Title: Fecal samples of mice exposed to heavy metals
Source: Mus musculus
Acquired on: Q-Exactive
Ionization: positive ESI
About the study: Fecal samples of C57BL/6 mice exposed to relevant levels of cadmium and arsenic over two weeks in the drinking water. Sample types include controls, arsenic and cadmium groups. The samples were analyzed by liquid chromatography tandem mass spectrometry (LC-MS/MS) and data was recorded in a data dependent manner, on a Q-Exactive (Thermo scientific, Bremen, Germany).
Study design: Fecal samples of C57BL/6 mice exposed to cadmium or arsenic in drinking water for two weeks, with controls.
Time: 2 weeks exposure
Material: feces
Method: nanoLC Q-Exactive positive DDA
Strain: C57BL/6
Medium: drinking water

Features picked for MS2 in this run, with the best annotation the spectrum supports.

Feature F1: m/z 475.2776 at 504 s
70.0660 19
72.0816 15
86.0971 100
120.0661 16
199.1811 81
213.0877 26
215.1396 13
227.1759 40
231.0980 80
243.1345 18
C21H39N4O8+; most likely C21H38N4O8 as [M+H]+. No structure assigned.
Annotated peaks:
m/z 70.0660 C4H8N+
m/z 72.0816 C4H10N+
m/z 86.0971 C5H12N+
m/z 120.0661 C4H10NO3+
m/z 199.1811 C11H23N2O+
m/z 213.0877 C9H13N2O4+
m/z 215.1396 C10H19N2O3+
m/z 227.1759 C12H23N2O2+
m/z 231.0980 C9H15N2O5+
m/z 243.1345 C11H19N2O4+
Chance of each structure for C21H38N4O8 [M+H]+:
CCC(C)C(N)C(=O)NC(CC(C)C)C(=O)NC(C(=O)NC(CCC(=O)O)C(=O)O)C(C)O (14%)
CCC(C)C(N)C(=O)NC(C(=O)NC(C(=O)NC(CCC(=O)O)C(=O)O)C(C)O)C(C)CC (in silico) (8%)
CCC(C)C(NC(=O)C(N)CC(C)C)C(=O)NC(C(=O)NC(CCC(=O)O)C(=O)O)C(C)O (in silico) (3%)
other (75%)

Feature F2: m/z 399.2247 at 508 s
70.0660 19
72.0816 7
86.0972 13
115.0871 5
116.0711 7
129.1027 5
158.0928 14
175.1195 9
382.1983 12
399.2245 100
C18H31N4O6+; most likely C18H30N4O6 as [M+H]+. No structure assigned.
Annotated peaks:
m/z 70.0660 C4H8N+
m/z 72.0816 C4H10N+
m/z 86.0972 C5H12N+
m/z 115.0871 C5H11N2O+
m/z 116.0711 C5H10NO2+
m/z 129.1027 C6H13N2O+
m/z 158.0928 C6H12N3O2+
m/z 175.1195 C6H15N4O2+
m/z 382.1983 C18H28N3O6+ (NH3 lost)
m/z 399.2245 C18H31N4O6+ precursor

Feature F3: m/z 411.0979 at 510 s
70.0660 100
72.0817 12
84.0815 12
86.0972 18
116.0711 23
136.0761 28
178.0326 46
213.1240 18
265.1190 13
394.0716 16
Best formula C16H18N4O7S as [M+H]+; not identified further.
Annotated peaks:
m/z 70.0660 C4H8N+
m/z 72.0817 C4H10N+
m/z 84.0815 C5H10N+
m/z 86.0972 C5H12N+
m/z 116.0711 C5H10NO2+
m/z 136.0761 C8H10NO+
m/z 178.0326 C9H8NOS+
m/z 265.1190 C13H17N2O4+
m/z 394.0716 C16H16N3O7S+ (NH3 lost)

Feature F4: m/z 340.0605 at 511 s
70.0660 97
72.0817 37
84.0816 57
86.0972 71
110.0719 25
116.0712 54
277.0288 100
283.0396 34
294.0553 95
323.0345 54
Tentative composition C13H14N3O6S+.
Annotated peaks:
m/z 70.0660 C4H8N+
m/z 84.0816 C5H10N+
m/z 110.0719 C5H8N3+
m/z 116.0712 C5H10NO2+
m/z 277.0288 C12H9N2O4S+ (CH5NO2 lost)
m/z 283.0396 C11H11N2O5S+ (C2H3NO lost)
m/z 294.0553 C12H12N3O4S+ (CH2O2 lost)
m/z 323.0345 C13H11N2O6S+ (NH3 lost)

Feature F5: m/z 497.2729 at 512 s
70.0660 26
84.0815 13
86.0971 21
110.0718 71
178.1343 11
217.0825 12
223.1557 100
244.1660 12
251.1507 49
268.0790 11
C22H37N6O7+; most likely C22H36N6O7 as [M+H]+. No structure assigned.
Annotated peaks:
m/z 70.0660 C4H8N+
m/z 84.0815 C5H10N+
m/z 86.0971 C5H12N+
m/z 110.0718 C5H8N3+
m/z 178.1343 C10H16N3+
m/z 217.0825 C8H13N2O5+
m/z 244.1660 C11H22N3O3+

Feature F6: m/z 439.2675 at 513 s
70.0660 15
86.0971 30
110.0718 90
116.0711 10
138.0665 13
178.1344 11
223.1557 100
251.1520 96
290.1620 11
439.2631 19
C20H35N6O5+; most likely C20H34N6O5 as [M+H]+. No structure assigned.
Annotated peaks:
m/z 70.0660 C4H8N+
m/z 86.0971 C5H12N+
m/z 110.0718 C5H8N3+
m/z 116.0711 C5H10NO2+
m/z 138.0665 C6H8N3O+
m/z 178.1344 C10H16N3+
m/z 251.1520 C12H19N4O2+
m/z 290.1620 C14H20N5O2+

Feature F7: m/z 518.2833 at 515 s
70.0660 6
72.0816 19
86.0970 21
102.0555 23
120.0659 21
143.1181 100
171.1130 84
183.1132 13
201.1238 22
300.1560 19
C22H40N5O9+; most likely C22H39N5O9 as [M+H]+. No structure assigned. Class: Carboxylic acids and derivatives.
Annotated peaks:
m/z 70.0660 C4H8N+
m/z 72.0816 C4H10N+
m/z 86.0970 C5H12N+
m/z 102.0555 C4H8NO2+
m/z 120.0659 C4H10NO3+
m/z 143.1181 C7H15N2O+
m/z 171.1130 C8H15N2O2+
m/z 183.1132 C9H15N2O2+
m/z 201.1238 C9H17N2O3+
m/z 300.1560 C13H22N3O5+

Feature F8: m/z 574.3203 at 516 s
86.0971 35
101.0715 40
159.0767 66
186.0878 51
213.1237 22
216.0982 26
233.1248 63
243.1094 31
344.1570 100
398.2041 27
C24H44N7O9+; most likely C24H43N7O9 as [M+H]+. No structure assigned.
Annotated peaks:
m/z 86.0971 C5H12N+
m/z 101.0715 C4H9N2O+
m/z 159.0767 C6H11N2O3+
m/z 186.0878 C7H12N3O3+
m/z 213.1237 C10H17N2O3+
m/z 216.0982 C8H14N3O4+
m/z 233.1248 C8H17N4O4+
m/z 344.1570 C13H22N5O6+
m/z 398.2041 C17H28N5O6+
